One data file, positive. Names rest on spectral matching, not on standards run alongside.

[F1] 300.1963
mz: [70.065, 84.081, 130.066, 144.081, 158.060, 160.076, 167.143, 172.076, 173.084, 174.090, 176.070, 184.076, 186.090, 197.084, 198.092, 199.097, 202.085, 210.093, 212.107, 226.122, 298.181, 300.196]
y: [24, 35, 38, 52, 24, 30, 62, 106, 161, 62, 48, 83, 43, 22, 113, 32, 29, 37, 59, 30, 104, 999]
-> Level 3: C19H25NO2 | [M+H]+ | CCCCCCC=CCc1c(C)c(O)c2ccccc2[n+]1[O-] or isomer. RT = 682 s.
Assigned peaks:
300.196 C19H26NO2+ precursor
226.122 C15H16NO+ (loss of C4H10O)
212.107 C14H14NO+ (loss of C5H12O)
198.092 C13H12NO+
197.084 C13H11NO+•
184.076 C12H10NO+
173.084 C11H11NO+•
172.076 C11H10NO+
160.076 C10H10NO+
158.060 C10H8NO+
144.081 C10H10N+
130.066 C9H8N+

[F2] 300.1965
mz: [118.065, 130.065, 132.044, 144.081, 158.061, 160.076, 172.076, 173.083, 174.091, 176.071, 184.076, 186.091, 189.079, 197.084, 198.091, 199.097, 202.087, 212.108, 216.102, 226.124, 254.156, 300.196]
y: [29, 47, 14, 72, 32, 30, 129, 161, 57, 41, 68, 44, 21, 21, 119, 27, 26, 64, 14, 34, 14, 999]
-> [M+H]+ of C19H25NO2; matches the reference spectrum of CCCCCCC=CCc1c(C)c(O)c2ccccc2[n+]1[O-]. RT = 670 s.
Assigned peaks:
300.196 C19H26NO2+ precursor
226.124 C15H16NO+ (loss of C4H10O)
216.102 C13H14NO2+ (*C=CCc1c(C)c(O)c2ccccc2[n+]1[O-])
212.108 C14H14NO+ (loss of C5H12O)
202.087 C12H12NO2+ (loss of C7H14)
198.091 C13H12NO+
197.084 C13H11NO+•
189.079 C11H11NO2+•
186.091 C12H12NO+
184.076 C12H10NO+
176.071 C10H10NO2+ (*c1c(C)c(O)c2ccccc2[n+]1[O-])
174.091 C11H12NO+
173.083 C11H11NO+•
172.076 C11H10NO+
160.076 C10H10NO+
158.061 C10H8NO+
144.081 C10H10N+
132.044 C8H6NO+
130.065 C9H8N+
118.065 C8H8N+

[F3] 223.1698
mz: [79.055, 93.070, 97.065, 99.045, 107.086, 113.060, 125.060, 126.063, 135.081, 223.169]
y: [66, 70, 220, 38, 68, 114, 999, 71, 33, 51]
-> Composition C14H23O2+; not identified further. RT = 674 s.
Assigned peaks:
223.169 C14H23O2+ precursor
125.060 C7H9O2+ (loss of C7H14)
113.060 C6H9O2+
107.086 C8H11+
97.065 C6H9O+
93.070 C7H9+
79.055 C6H7+

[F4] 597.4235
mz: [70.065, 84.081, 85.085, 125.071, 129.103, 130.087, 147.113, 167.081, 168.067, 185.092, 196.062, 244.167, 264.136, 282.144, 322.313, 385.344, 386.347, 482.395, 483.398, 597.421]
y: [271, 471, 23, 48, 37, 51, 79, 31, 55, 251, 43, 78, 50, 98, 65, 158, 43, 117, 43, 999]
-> Likely formula C31H56N4O7 ([M+H]+, ion C31H57N4O7+). RT = 686 s.
Assigned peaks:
597.421 C31H57N4O7+ precursor
482.395 C27H52N3O4+
385.344 C22H45N2O3+
282.144 C13H20N3O4+
244.167 C11H22N3O3+
196.062 C9H10NO4+
185.092 C8H13N2O3+
168.067 C8H10NO3+
167.081 C8H11N2O2+
147.113 C6H15N2O2+
130.087 C6H12NO2+
129.103 C6H13N2O+
125.071 C6H9N2O+
84.081 C5H10N+
70.065 C4H8N+
Structure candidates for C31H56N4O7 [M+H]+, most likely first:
CCCCCCCCCCCCCCCC(=O)NCCCCC(NC(=O)C1CCCN1C(=O)C(N)CC(=O)O)C(=O)O (in silico): 0.22
none of these: 0.78

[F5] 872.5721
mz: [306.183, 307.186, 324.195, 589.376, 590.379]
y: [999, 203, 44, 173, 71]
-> Unassigned. RT = 662 s

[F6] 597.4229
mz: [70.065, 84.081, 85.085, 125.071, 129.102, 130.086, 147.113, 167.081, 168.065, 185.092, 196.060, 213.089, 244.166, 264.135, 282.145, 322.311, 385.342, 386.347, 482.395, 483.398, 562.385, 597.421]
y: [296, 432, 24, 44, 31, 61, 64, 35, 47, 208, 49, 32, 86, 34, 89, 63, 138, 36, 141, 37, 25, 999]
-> Likely formula C31H56N4O7 ([M+H]+, ion C31H57N4O7+). RT = 684 s.
Assigned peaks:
597.421 C31H57N4O7+ precursor
562.385 C31H52N3O6+ (loss of H2O + NH3)
482.395 C27H52N3O4+
385.342 C22H45N2O3+
322.311 C21H40NO+
282.145 C13H20N3O4+
264.135 C13H18N3O3+
244.166 C11H22N3O3+
196.060 C9H10NO4+
185.092 C8H13N2O3+
168.065 C8H10NO3+
167.081 C8H11N2O2+
147.113 C6H15N2O2+
130.086 C6H12NO2+
129.102 C6H13N2O+
125.071 C6H9N2O+
84.081 C5H10N+
70.065 C4H8N+
Structure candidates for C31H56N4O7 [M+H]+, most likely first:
CCCCCCCCCCCCCCCC(=O)NCCCCC(NC(=O)C1CCCN1C(=O)C(N)CC(=O)O)C(=O)O (in silico): 0.22
none of these: 0.78

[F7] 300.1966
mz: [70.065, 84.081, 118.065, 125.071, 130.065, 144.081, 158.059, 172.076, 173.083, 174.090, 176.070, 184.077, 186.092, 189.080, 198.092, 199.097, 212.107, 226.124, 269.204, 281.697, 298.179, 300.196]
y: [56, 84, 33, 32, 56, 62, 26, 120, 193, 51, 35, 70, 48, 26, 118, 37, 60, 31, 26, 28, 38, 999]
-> Level 3: C19H25NO2 | [M+H]+ | CCCCCCC=CCc1c(C)c(O)c2ccccc2[n+]1[O-] or isomer. RT = 686 s.
Assigned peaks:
300.196 C19H26NO2+ precursor
212.107 C14H14NO+ (loss of C5H12O)
198.092 C13H12NO+
186.092 C12H12NO+
184.077 C12H10NO+
176.070 C10H10NO2+
173.083 C11H11NO+•
172.076 C11H10NO+
158.059 C10H8NO+
144.081 C10H10N+
130.065 C9H8N+
118.065 C8H8N+

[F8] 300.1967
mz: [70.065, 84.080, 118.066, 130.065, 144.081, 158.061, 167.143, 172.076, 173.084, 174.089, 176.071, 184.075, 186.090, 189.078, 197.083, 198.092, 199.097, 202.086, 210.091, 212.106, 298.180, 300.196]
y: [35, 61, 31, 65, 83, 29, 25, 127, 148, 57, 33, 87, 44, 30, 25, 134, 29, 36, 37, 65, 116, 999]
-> [M+H]+ of C19H25NO2; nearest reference CCCCCCC=CCc1c(C)c(O)c2ccccc2[n+]1[O-], or a close isomer. RT = 684 s.
Assigned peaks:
300.196 C19H26NO2+ precursor
212.106 C14H14NO+ (loss of C5H12O)
202.086 C12H12NO2+ (loss of C7H14)
198.092 C13H12NO+
197.083 C13H11NO+•
189.078 C11H11NO2+•
184.075 C12H10NO+
176.071 C10H10NO2+
173.084 C11H11NO+•
172.076 C11H10NO+
158.061 C10H8NO+
144.081 C10H10N+
130.065 C9H8N+
118.066 C8H8N+

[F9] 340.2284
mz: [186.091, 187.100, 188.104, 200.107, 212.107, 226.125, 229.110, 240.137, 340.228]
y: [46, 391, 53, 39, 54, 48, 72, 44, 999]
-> Likely formula C22H29NO2 ([M+H]+, ion C22H30NO2+). Class: Quinolines and derivatives. RT = 677 s.
Assigned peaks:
340.228 C22H30NO2+ precursor
229.110 C14H15NO2+•
212.107 C14H14NO+
200.107 C13H14NO+
187.100 C12H13NO+•
186.091 C12H12NO+

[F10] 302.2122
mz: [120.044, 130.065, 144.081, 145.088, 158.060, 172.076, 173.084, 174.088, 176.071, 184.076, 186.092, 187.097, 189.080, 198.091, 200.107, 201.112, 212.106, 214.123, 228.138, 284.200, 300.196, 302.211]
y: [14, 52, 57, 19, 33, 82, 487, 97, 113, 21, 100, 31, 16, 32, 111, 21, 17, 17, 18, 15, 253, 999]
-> Level 2: C19H27NO2 | [M+H]+ | CCCCCCCCCc1c(C)c(O)c2ccccc2[n+]1[O-]. RT = 688 s.
Assigned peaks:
302.211 C19H28NO2+ precursor
228.138 C15H18NO+ (loss of C4H10O)
214.123 C14H16NO+ (loss of C5H12O)
200.107 C13H14NO+
186.092 C12H12NO+
176.071 C10H10NO2+ (*c1c(C)c(O)c2ccccc2[n+]1[O-])
173.084 C11H11NO+•
172.076 C11H10NO+
158.060 C10H8NO+
144.081 C10H10N+
130.065 C9H8N+
120.044 C7H6NO+

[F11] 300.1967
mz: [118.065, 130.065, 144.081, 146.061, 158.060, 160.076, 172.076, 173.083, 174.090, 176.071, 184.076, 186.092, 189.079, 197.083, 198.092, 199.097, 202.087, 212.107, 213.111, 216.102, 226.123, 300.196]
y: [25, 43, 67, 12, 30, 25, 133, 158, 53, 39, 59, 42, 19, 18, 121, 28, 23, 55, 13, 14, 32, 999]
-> Level 2: C19H25NO2 | [M+H]+ | CCCCCCC=CCc1c(C)c(O)c2ccccc2[n+]1[O-]. RT = 667 s.
Assigned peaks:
300.196 C19H26NO2+ precursor
226.123 C15H16NO+ (loss of C4H10O)
216.102 C13H14NO2+ (*C=CCc1c(C)c(O)c2ccccc2[n+]1[O-])
212.107 C14H14NO+ (loss of C5H12O)
202.087 C12H12NO2+ (loss of C7H14)
198.092 C13H12NO+
197.083 C13H11NO+•
189.079 C11H11NO2+•
186.092 C12H12NO+
184.076 C12H10NO+
176.071 C10H10NO2+ (*c1c(C)c(O)c2ccccc2[n+]1[O-])
173.083 C11H11NO+•
172.076 C11H10NO+
160.076 C10H10NO+
158.060 C10H8NO+
146.061 C9H8NO+
144.081 C10H10N+
130.065 C9H8N+
118.065 C8H8N+

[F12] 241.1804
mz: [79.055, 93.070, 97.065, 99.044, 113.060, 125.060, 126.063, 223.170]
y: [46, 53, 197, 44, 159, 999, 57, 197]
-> Composition C14H25O3+; not identified further. RT = 670 s.
Assigned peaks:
223.170 C14H23O2+ (loss of H2O)
125.060 C7H9O2+
113.060 C6H9O2+
99.044 C5H7O2+
97.065 C6H9O+
93.070 C7H9+
79.055 C6H7+

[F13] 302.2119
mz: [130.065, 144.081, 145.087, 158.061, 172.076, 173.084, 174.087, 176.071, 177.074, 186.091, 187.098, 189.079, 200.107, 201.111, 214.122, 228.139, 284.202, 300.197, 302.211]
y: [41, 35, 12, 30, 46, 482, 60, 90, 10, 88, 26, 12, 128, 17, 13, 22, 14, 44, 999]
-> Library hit: CCCCCCCCCc1c(C)c(O)c2ccccc2[n+]1[O-]; C19H27NO2; [M+H]+. RT = 689 s.
Assigned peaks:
302.211 C19H28NO2+ precursor
284.202 C19H26NO+ (loss of H2O)
228.139 C15H18NO+ (loss of C4H10O)
214.122 C14H16NO+ (loss of C5H12O)
200.107 C13H14NO+
186.091 C12H12NO+
176.071 C10H10NO2+ (*c1c(C)c(O)c2ccccc2[n+]1[O-])
173.084 C11H11NO+•
172.076 C11H10NO+
158.061 C10H8NO+
144.081 C10H10N+
130.065 C9H8N+

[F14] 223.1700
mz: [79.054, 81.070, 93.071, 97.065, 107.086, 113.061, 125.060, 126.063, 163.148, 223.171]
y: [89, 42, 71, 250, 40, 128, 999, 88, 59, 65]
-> Composition C14H23O2+; not identified further. RT = 672 s.
Assigned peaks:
223.171 C14H23O2+ precursor
163.148 C12H19+ (loss of C2H4O2)
125.060 C7H9O2+ (loss of C7H14)
113.061 C6H9O2+
107.086 C8H11+
97.065 C6H9O+
93.071 C7H9+
81.070 C6H9+
79.054 C6H7+

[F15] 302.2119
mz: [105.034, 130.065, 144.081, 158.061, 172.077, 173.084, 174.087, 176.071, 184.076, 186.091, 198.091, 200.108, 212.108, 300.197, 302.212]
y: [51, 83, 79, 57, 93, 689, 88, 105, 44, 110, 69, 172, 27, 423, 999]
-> C19H27NO2, [M+H]+, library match (level 2). SMILES CCCCCCCCCc1c(C)c(O)c2ccccc2[n+]1[O-]. RT = 697 s.
Assigned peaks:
302.212 C19H28NO2+ precursor
200.108 C13H14NO+
186.091 C12H12NO+
176.071 C10H10NO2+ (*c1c(C)c(O)c2ccccc2[n+]1[O-])
173.084 C11H11NO+•
158.061 C10H8NO+
144.081 C10H10N+
130.065 C9H8N+

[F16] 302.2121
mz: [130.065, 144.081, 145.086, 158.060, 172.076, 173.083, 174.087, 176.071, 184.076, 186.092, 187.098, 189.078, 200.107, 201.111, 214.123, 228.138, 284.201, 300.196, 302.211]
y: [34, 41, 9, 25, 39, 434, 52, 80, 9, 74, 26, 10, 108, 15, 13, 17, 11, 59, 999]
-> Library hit: c1cccc2c1c(O)c(C)c(CCCCCCCCC)[n+]2[O-]; C19H27NO2; [M+H]+. RT = 692 s.
Assigned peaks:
302.211 C19H28NO2+ precursor
284.201 C19H26NO+ (loss of H2O)
228.138 C15H18NO+ (loss of C4H10O)
214.123 C14H16NO+ (loss of C5H12O)
200.107 C13H14NO+
186.092 C12H12NO+
176.071 C10H10NO2+ (*c1c(C)c(O)c2ccccc2[n+]1[O-])
173.083 C11H11NO+•
172.076 C11H10NO+
158.060 C10H8NO+
144.081 C10H10N+
130.065 C9H8N+

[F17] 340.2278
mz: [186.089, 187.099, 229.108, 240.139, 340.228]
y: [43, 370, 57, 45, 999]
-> Composition C22H30NO2+; not identified further. Class: Quinolines and derivatives. RT = 676 s.
Assigned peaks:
340.228 C22H30NO2+ precursor
240.139 C16H18NO+
187.099 C12H13NO+•
Structure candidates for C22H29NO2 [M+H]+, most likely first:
CC1CCC2C(C1)OC1C3Cc4ccccc4CC3C(=O)N1C2(C)C: 0.35
CC1CCC2C(C1)OC1C3C(CC3c3ccccc3)C(=O)N1C2(C)C: 0.14
[3-ethyl-2-[(E)-non-2-enyl]quinolin-4-yl] acetate, CCCCCCC=CCc1nc2ccccc2c(OC(C)=O)c1CC: 0.04
none of these: 0.47

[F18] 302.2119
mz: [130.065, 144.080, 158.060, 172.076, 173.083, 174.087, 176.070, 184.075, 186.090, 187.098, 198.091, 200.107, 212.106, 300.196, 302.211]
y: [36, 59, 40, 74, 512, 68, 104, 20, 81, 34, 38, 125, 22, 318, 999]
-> C19H27NO2, [M+H]+, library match (level 2). SMILES CCCCCCCCCc1c(C)c(O)c2ccccc2[n+]1[O-]. RT = 696 s.
Assigned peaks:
302.211 C19H28NO2+ precursor
200.107 C13H14NO+
176.070 C10H10NO2+ (*c1c(C)c(O)c2ccccc2[n+]1[O-])
173.083 C11H11NO+•
172.076 C11H10NO+
158.060 C10H8NO+
144.080 C10H10N+
130.065 C9H8N+

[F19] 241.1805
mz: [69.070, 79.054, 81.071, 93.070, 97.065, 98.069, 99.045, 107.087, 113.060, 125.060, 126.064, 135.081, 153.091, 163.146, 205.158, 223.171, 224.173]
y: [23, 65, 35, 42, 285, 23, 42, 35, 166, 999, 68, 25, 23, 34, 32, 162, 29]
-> Likely formula C14H24O3 ([M+H]+, ion C14H25O3+). RT = 671 s.
Assigned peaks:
125.060 C7H9O2+
113.060 C6H9O2+
99.045 C5H7O2+
97.065 C6H9O+
93.070 C7H9+
79.054 C6H7+
Structure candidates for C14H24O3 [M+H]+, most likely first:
5-hydroxy-3,4-dimethyl-5-octylfuran-2-one, CCCCCCCCC1(O)OC(=O)C(C)=C1C: 0.11
4-hydroxy-2-methyl-5-octyl-2,3-dihydropyran-6-one, CCCCCCCCC1=C(O)CC(C)OC1=O: 0.05
none of these: 0.84

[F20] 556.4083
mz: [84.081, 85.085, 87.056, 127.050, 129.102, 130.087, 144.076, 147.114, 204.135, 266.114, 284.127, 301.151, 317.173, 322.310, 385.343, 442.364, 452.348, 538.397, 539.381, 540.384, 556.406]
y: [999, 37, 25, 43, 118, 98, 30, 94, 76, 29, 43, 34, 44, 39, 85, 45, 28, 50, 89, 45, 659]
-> Likely formula C28H53N5O6 ([M+H]+, ion C28H54N5O6+). Class: Carboxylic acids and derivatives. RT = 671 s.
Assigned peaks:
556.406 C28H54N5O6+ precursor
539.381 C28H51N4O6+ (loss of NH3)
538.397 C28H52N5O5+ (loss of H2O)
442.364 C24H48N3O4+
385.343 C22H45N2O3+
204.135 C8H18N3O3+
147.114 C6H15N2O2+
130.087 C6H12NO2+
129.102 C6H13N2O+
127.050 C5H7N2O2+
84.081 C5H10N+

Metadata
Source: Burkholderia
Acquired on: impact
Sample: strain: Burkholderia multivorans CF-1; extract: solid-phase extraction; time: 48 h; medium: LB
Data set: Burkholderia trimethoprim LB
